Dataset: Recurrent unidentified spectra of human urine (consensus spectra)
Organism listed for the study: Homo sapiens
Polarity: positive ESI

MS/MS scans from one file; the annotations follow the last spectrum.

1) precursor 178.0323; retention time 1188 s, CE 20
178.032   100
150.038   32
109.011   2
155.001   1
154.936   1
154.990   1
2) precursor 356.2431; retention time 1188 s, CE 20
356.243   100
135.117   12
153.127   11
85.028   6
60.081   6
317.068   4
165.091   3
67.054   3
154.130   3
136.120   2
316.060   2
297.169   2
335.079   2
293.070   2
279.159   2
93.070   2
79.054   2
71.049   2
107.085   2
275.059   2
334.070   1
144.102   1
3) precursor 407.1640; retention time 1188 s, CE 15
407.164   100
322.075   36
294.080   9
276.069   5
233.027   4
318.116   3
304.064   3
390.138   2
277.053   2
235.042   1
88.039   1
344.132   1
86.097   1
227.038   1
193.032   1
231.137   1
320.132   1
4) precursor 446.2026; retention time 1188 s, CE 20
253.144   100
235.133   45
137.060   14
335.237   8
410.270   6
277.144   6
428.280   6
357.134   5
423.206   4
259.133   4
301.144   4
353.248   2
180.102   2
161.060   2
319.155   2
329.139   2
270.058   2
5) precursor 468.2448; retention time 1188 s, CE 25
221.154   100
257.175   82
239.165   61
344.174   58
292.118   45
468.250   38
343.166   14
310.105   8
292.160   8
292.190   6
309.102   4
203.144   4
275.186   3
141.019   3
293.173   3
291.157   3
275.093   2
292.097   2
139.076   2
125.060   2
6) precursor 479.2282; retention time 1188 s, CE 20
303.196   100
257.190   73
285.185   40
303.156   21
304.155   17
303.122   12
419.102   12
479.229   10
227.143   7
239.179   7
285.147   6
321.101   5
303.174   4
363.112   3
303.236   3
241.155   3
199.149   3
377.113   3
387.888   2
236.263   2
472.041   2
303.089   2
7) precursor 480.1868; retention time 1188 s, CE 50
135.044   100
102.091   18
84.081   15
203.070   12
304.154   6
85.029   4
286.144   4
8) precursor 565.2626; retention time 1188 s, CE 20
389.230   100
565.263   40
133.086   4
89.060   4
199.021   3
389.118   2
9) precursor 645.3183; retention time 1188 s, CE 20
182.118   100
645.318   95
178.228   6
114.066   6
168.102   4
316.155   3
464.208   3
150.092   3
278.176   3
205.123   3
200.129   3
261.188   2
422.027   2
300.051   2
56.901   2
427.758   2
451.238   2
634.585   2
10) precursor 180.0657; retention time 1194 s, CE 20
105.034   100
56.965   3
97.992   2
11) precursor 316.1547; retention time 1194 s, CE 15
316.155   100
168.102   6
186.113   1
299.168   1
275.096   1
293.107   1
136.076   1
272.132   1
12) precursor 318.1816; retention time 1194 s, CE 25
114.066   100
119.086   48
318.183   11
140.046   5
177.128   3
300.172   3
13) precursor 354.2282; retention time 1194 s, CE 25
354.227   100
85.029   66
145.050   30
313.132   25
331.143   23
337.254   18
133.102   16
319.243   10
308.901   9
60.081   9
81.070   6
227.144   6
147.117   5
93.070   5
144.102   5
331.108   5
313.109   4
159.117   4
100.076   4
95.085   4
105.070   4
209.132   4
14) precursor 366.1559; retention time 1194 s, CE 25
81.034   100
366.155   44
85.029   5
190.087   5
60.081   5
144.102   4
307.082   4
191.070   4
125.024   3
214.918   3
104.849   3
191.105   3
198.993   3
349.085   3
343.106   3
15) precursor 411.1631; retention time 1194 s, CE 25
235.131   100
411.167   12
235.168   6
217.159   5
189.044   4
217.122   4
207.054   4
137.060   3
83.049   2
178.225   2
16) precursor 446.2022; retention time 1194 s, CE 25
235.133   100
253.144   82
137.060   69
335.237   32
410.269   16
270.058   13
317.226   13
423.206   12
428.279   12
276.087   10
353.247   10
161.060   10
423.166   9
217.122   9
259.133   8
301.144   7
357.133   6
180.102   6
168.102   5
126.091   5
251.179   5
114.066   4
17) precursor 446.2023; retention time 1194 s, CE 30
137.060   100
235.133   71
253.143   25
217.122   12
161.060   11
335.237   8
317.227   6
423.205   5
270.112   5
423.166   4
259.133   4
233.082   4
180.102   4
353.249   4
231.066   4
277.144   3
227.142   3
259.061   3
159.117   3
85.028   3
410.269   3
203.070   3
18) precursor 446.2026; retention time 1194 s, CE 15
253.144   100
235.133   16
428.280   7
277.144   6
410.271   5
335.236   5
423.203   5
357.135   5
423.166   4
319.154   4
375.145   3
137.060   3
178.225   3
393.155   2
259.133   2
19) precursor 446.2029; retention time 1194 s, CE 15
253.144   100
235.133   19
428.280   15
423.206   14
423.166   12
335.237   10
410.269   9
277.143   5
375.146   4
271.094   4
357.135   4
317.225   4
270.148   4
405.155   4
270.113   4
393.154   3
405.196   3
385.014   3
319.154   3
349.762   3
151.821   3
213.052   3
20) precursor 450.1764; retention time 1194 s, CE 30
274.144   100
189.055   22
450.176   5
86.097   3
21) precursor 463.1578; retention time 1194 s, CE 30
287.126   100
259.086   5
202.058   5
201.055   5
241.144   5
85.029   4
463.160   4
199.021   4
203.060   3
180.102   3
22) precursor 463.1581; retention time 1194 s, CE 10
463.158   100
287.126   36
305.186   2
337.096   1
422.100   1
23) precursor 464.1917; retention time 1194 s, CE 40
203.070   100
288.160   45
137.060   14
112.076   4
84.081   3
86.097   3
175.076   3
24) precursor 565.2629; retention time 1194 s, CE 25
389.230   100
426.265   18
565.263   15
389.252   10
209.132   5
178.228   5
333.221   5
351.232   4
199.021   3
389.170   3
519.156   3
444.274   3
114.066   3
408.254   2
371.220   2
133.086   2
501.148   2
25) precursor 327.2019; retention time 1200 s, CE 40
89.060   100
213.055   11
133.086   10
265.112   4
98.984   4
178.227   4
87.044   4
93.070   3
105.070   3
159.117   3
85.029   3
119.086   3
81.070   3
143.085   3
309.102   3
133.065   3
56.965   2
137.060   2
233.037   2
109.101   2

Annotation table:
1 (178.0323): The ion is C9H8NOS+.
Peak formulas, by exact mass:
  109.011: C6H5S+ (loss of C3H3NO)
  150.038: C8H8NS+ (loss of CO)
  178.032: precursor
2 (356.2431): Lipid: CAR 12:2;O (C19H33NO5, [M+H]+).
Peak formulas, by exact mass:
  60.081: C3H10N+
  67.054: C5H7+
  71.049: C4H7O+
  79.054: C6H7+
  85.028: C4H5O2+
  93.070: C7H9+
  107.085: C8H11+
  135.117: C10H15+
  144.102: C7H14NO2+
  153.127: C10H17O+
  165.091: C10H13O2+
  279.159: C16H23O4+ (loss of C3H11NO)
  297.169: C16H25O5+ (loss of C3H9N)
  356.243: precursor
3 (407.1640): Ion C20H27N2O5S+, likely [M+H]+ of C20H26N2O5S; structure open.
Peak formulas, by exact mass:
  233.027: C12H9O3S+
  235.042: C12H11O3S+
  276.069: C14H14NO3S+
  277.053: C14H13O4S+
  294.080: C14H16NO4S+
  304.064: C15H14NO4S+
  318.116: C17H20NO3S+ (loss of C3H7NO2)
  322.075: C15H16NO5S+ (loss of C5H11N)
  390.138: C20H24NO5S+ (loss of NH3)
  407.164: precursor
4 (446.2026): Ion C20H32NO10+, likely [M+NH4]+ of C20H28O10; structure open.
Peak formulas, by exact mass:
  137.060: C8H9O2+
  235.133: C14H19O3+
  253.144: C14H21O4+
  277.144: C16H21O4+
  357.134: C20H21O6+ (loss of H11NO4)
5 (468.2448): Ion C20H38NO11+, likely [M+NH4]+ of C20H34O11; structure open. Class: Fatty Acyls.
Peak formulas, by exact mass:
  221.154: C14H21O2+
  239.165: C14H23O3+
  257.175: C14H25O4+
  468.250: precursor
6 (479.2282): The ion is C25H35O9+.
Peak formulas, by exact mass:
  227.143: C16H19O+
  239.179: C18H23+
  257.190: C18H25O+
  285.185: C19H25O2+
  303.196: C19H27O3+
  479.229: precursor
Structure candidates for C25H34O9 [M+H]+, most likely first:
  4-Hadg, CC12CCC3C(CCC4=C(OC5OC(C(=O)O)C(O)C(O)C5O)C(=O)CCC43C)C1CCC2=O (0.20)
  other (0.80)
7 (480.1868): The ion is C23H30NO10+.
Peak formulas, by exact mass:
  84.081: C5H10N+
  102.091: C5H12NO+
  135.044: C8H7O2+
  203.070: C12H11O3+
  304.154: C17H22NO4+
8 (565.2626): Ion C27H42NaO11+, likely [M+Na]+ of C27H42O11; structure open.
Peak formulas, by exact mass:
  89.060: C4H9O2+
  133.086: C6H13O3+
  389.230: C21H34NaO5+
  565.263: precursor
Structure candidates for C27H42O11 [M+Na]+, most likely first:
  Cortolone-3-glucuronide, CC12CC(OC3OC(C(=O)O)C(O)C(O)C3O)CCC1CCC1C2C(=O)CC2(C)C1CCC2(O)C(O)CO (0.28)
  CC12CCC(O)CC1CCC1C2C(O)CC2(C)C1CCC2(O)C(=O)COC1OC(C(=O)O)C(O)C(O)C1O (0.17)
  CC12CCC(OC3OC(C(=O)O)C(O)C(O)C3O)CC1CCC1C2C(=O)CC2(C)C1CCC2(O)C(O)CO (0.05)
  other (0.50)
9 (645.3183): The ion is C37H45N2O8+.
Peak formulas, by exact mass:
  168.102: C9H14NO2+
  182.118: C10H16NO2+
  645.318: precursor
10 (180.0657): The ion is C9H10NO3+.
Peak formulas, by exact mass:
  105.034: C7H5O+ (loss of C2H5NO2)
11 (316.1547): Ion C18H22NO4+, likely [M+H]+ of C18H21NO4; structure open. Class: Cinnamic acids and derivatives.
Peak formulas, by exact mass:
  136.076: C8H10NO+
  168.102: C9H14NO2+
  186.113: C9H16NO3+
  316.155: precursor
Structure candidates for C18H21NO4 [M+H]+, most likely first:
  CN1C2CCC1C(C(=O)O)C(OC(=O)C=Cc1ccccc1)C2 (0.44)
  COC(=O)C1C2CCC(CC1OC(=O)C=Cc1ccccc1)N2 (in silico) (0.03)
  other (0.53)
12 (318.1816): Ion C17H24N3O3+, likely [M+H]+ of C17H23N3O3; structure open.
Peak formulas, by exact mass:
  114.066: C4H8N3O+
  119.086: C9H11+
  140.046: C5H6N3O2+
  318.183: precursor
13 (354.2282): CAR 12:3;O, C19H31NO5, [M+H]+; acylcarnitine by its class-specific fragments. The places of the oxygens and of any double bond are not determined.
Peak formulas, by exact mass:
  60.081: C3H10N+
  81.070: C6H9+
  85.029: C4H5O2+
  93.070: C7H9+
  95.085: C7H11+
  100.076: C5H10NO+
  105.070: C8H9+
  133.102: C10H13+
  144.102: C7H14NO2+
  145.050: C6H9O4+
  147.117: C11H15+
  159.117: C12H15+
  209.132: C16H17+
  227.144: C16H19O+
  354.227: precursor
14 (366.1559): The ion is C18H24NO7+.
Peak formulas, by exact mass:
  60.081: C3H10N+
  81.034: C5H5O+
  85.029: C4H5O2+
  144.102: C7H14NO2+
  190.087: C11H12NO2+
  307.082: C15H15O7+ (loss of C3H9N)
  366.155: precursor
15 (411.1631): Ion C18H28NaO9+, likely [M+Na]+ of C18H28O9; structure open.
Peak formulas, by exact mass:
  217.159: C15H21O+
  235.131: C12H20NaO3+
  411.167: precursor
16 (446.2022): Ion C20H32NO10+, likely [M+NH4]+ of C20H28O10; structure open.
Peak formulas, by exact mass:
  137.060: C8H9O2+
  161.060: C10H9O2+
  168.102: C9H14NO2+
  180.102: C10H14NO2+
  217.122: C14H17O2+
  235.133: C14H19O3+
  251.179: C19H23+
  253.144: C14H21O4+
  301.144: C18H21O4+
  357.133: C20H21O6+ (loss of H11NO4)
17 (446.2023): Ion C20H32NO10+, likely [M+NH4]+ of C20H28O10; structure open.
Peak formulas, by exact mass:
  137.060: C8H9O2+
  161.060: C10H9O2+
  180.102: C10H14NO2+
  217.122: C14H17O2+
  233.082: C13H13O4+
  235.133: C14H19O3+
  253.143: C14H21O4+
18 (446.2026): Ion C20H32NO10+, likely [M+NH4]+ of C20H28O10; structure open.
Peak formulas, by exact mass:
  235.133: C14H19O3+
  253.144: C14H21O4+
  277.144: C16H21O4+
  357.135: C20H21O6+ (loss of H11NO4)
19 (446.2029): Ion C20H32NO10+, likely [M+NH4]+ of C20H28O10; structure open.
Peak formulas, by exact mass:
  235.133: C14H19O3+
  253.144: C14H21O4+
  277.143: C16H21O4+
20 (450.1764): Ion C22H28NO9+, likely [M+H]+ of C22H27NO9; structure open. Class: Organooxygen compounds.
Peak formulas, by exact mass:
  189.055: C11H9O3+
  274.144: C16H20NO3+
  450.176: precursor
Structure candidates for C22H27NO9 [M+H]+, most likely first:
  O=C(O)C1OC(Oc2cc(C=CC=CC(=O)N3CCCCC3)ccc2O)C(O)C(O)C1O (0.13)
  O=C(O)C1OC(Oc2ccc(C=CC=CC(=O)N3CCCCC3)cc2O)C(O)C(O)C1O (in silico) (0.12)
  other (0.75)
21 (463.1578): Ion C21H28NaO10+, likely [M+Na]+ of C21H28O10; structure open.
Peak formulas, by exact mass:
  85.029: C4H5O2+
  201.055: C12H9O3+
  241.144: C13H21O4+
  287.126: C15H20NaO4+
  463.160: precursor
22 (463.1581): The ion is C21H28NaO10+.
Peak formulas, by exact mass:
  287.126: C15H20NaO4+
  463.158: precursor
23 (464.1917): Ion C23H30NO9+, likely [M+H]+ of C23H29NO9; structure open. Class: Organooxygen compounds.
Peak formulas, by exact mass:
  112.076: C6H10NO+
  137.060: C8H9O2+
  203.070: C12H11O3+
  288.160: C17H22NO3+
Structure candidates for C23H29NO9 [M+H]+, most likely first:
  COc1cc(C=CC=CC(=O)N2CCCCC2)ccc1OC1OC(C(=O)O)C(O)C(O)C1O (in silico) (0.21)
  COc1ccc(C=CC=CC(=O)N2CCCCC2)cc1OC1OC(C(=O)O)C(O)C(O)C1O (in silico) (0.03)
  other (0.76)
24 (565.2629): Ion C27H42NaO11+, likely [M+Na]+ of C27H42O11; structure open.
Peak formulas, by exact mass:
  209.132: C16H17+
  333.221: C24H29O+
  351.232: C24H31O2+
  389.230: C21H34NaO5+
  565.263: precursor
Structure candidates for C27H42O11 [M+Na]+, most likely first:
  CC12CCC(O)CC1CCC1C2C(O)CC2(C)C1CCC2(O)C(=O)COC1OC(C(=O)O)C(O)C(O)C1O (0.34)
  other (0.66)
25 (327.2019): heptaethylene glycol, OCCOCCOCCOCCOCCOCCOCCO; C14H30O8, [M+H]+. No standard was run. Class: Organooxygen compounds.
Peak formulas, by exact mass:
  89.060: C4H9O2+ (*CCOCCO)
  133.086: C6H13O3+ (*CCOCCOCCO)
Structure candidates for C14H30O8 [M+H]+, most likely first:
  heptaethylene glycol, OCCOCCOCCOCCOCCOCCOCCO (1.00)
  other (0.00)
